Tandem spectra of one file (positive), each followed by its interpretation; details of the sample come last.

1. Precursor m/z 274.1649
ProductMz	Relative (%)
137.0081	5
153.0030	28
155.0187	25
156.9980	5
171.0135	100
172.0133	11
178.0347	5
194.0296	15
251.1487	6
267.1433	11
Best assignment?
No confident match or formula. Elutes at 3.3 min.

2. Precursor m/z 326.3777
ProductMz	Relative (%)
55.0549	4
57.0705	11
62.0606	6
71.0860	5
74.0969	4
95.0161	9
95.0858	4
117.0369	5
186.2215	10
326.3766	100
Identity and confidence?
Composition C22H48N+; not identified further. Likely class: Organonitrogen compounds. Estimated probability 0.92. Elutes at 3.2 min.
Peak formulas, by exact mass: 326.3766 = precursor | 186.2215 = C12H28N+ | 74.0969 = C4H12N+ | 71.0860 = C5H11+ | 57.0705 = C4H9+ | 55.0549 = C4H7+

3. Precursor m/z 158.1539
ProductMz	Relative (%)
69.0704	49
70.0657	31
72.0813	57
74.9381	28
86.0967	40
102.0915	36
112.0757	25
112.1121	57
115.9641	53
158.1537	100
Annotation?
Ion C9H20NO+, likely [M+H]+ of C9H19NO; structure open. Estimated probability 0.94. Elutes at 3.2 min.
Peak formulas, by exact mass: 158.1537 = precursor | 112.1121 = C7H14N+ (loss of C2H6O) | 102.0915 = C5H12NO+ (loss of C4H8) | 86.0967 = C5H12N+ (loss of C4H8O) | 72.0813 = C4H10N+ (loss of C5H10O) | 70.0657 = C4H8N+ (loss of C5H12O) | 69.0704 = C5H9+ (loss of C4H11NO)

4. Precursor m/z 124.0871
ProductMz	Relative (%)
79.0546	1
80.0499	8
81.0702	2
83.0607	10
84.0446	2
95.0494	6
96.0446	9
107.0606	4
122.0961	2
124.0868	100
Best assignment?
Composition C6H10N3+; not identified further. Estimated probability 1.00. Elutes at 3.2 min.
Peak formulas, by exact mass: 124.0868 = precursor | 107.0606 = C6H7N2+ (loss of NH3) | 83.0607 = C4H7N2+ (loss of C2H3N) | 80.0499 = C5H6N+ (loss of CH4N2)

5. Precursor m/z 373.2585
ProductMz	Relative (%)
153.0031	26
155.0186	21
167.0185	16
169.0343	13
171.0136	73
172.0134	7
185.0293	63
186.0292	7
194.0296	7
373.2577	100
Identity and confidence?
No confident match or formula. Elutes at 3.3 min.

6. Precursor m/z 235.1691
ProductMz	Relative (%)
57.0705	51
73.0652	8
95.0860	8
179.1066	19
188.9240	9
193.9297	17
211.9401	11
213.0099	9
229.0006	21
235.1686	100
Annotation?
Composition C15H23O2+; not identified further. Estimated probability 1.00. Elutes at 3.4 min.
Structure candidates for C15H22O2 [M+H]+, most likely first: 3,5-Ditert-butyl-4-hydroxybenzaldehyde, CC(C)(C)c1cc(C=O)cc(C(C)(C)C)c1O, p=0.10 | other, p=0.90
Peak formulas, by exact mass: 235.1686 = precursor | 179.1066 = C11H15O2+ (loss of C4H8) | 95.0860 = C7H11+ | 73.0652 = C4H9O+ | 57.0705 = C4H9+

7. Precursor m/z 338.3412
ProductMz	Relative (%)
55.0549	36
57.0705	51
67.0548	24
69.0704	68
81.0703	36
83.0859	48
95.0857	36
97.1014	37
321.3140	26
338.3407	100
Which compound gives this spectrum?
Lipid FA 22:1 amide (C22H43NO, [M+H]+), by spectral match. Compound class: fatty acid amide. Elutes at 3.3 min.
Peak formulas, by exact mass: 338.3407 = precursor | 321.3140 = C22H41O+ (loss of NH3) | 97.1014 = C7H13+ | 95.0857 = C7H11+ | 83.0859 = C6H11+ | 81.0703 = C6H9+ | 69.0704 = C5H9+ | 67.0548 = C5H7+ | 57.0705 = C4H9+ | 55.0549 = C4H7+

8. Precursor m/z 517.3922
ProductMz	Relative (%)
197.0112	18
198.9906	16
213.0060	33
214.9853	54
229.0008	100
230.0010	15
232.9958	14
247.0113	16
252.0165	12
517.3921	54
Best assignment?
Unknown. Elutes at 3.3 min.

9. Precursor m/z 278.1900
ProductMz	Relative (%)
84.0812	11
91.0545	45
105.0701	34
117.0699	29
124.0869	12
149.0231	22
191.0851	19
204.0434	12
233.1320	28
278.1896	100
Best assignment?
Composition C20H24N+; not identified further. Likely class: Dibenzocycloheptenes. Estimated probability 1.00. Elutes at 3.4 min.
Peak formulas, by exact mass: 278.1896 = precursor | 233.1320 = C18H17+ (loss of C2H7N) | 191.0851 = C15H11+ (loss of C5H13N) | 117.0699 = C9H9+ | 105.0701 = C8H9+ | 91.0545 = C7H7+ | 84.0812 = C5H10N+

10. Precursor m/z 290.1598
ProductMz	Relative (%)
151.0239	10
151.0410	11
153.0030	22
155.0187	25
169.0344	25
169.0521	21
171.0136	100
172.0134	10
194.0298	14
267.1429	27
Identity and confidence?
No annotation. Elutes at 3.3 min.

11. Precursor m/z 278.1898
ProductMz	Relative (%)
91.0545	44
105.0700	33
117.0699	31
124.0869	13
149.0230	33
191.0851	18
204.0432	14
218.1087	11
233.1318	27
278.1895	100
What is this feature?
Composition C20H24N+; not identified further. Likely class: Dibenzocycloheptenes. Estimated probability 1.00. Elutes at 3.2 min.
Peak formulas, by exact mass: 278.1895 = precursor | 233.1318 = C18H17+ (loss of C2H7N) | 218.1087 = C17H14+• | 191.0851 = C15H11+ (loss of C5H13N) | 117.0699 = C9H9+ | 105.0700 = C8H9+ | 91.0545 = C7H7+

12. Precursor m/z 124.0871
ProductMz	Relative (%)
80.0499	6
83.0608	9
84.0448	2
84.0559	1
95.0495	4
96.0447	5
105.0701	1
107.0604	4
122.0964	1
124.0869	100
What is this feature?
Composition C6H10N3+; not identified further. Estimated probability 1.00. Elutes at 3.4 min.
Peak formulas, by exact mass: 124.0869 = precursor | 107.0604 = C6H7N2+ (loss of NH3) | 84.0559 = C3H6N3+ (loss of C3H4) | 83.0608 = C4H7N2+ (loss of C2H3N) | 80.0499 = C5H6N+ (loss of CH4N2)

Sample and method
Acquired on: Q Exactive Plus
Sample: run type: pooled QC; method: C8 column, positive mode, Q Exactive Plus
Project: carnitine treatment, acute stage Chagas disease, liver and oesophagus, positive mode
